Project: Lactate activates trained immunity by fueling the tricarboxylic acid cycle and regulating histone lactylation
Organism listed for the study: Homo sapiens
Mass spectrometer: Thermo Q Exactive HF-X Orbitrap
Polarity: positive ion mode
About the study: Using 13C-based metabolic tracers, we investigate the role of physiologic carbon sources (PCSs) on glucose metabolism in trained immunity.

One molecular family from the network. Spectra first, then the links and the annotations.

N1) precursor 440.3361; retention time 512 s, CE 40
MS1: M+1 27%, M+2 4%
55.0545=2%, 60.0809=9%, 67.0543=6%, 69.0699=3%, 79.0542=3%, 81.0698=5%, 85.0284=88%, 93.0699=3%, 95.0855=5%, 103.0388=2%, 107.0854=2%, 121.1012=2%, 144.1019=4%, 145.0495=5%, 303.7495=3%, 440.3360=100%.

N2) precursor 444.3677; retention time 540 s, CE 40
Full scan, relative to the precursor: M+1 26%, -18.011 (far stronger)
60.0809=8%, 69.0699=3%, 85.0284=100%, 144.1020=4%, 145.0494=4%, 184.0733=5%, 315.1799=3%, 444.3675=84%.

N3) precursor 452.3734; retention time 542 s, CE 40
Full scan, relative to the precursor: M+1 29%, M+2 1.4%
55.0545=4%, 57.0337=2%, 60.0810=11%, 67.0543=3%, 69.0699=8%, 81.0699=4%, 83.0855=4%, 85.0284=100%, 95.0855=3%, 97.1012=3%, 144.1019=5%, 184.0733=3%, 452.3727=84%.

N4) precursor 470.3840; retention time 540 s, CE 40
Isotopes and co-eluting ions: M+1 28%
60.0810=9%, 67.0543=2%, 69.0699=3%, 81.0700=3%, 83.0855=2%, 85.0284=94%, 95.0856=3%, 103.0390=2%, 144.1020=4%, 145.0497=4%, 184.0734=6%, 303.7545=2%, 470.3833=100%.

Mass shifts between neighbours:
N4 = N3 +H2O (18.0107)
N4 = N2 +C2H2 (26.0163)
N4 = N1 +C2H6 (30.0480)

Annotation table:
N4: Level 3: CAR 20:1;O | C27H51NO5 | [M+H]+. The places of the oxygens and of any double bond are not determined.
N3: [M]+ of C27H50NO4. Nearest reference: CAR 20:2; the fit is partial. Class: acylcarnitine.
N2: [M+H]+ of CAR 18:0;O, C25H49NO5 (rule-based lipid annotation). Only the carbons, unsaturation and extra oxygens of the chain are known.
N1: Assigned ions: 145.0495 C6H9O4+, 95.0855 C7H11+, 85.0284 C4H5O2+, 81.0698 C6H9+, 67.0543 C5H7+, 60.0809 C3H10N+. CAR 18:2;O, C25H45NO5, [M+H]+; acylcarnitine by its class-specific fragments.
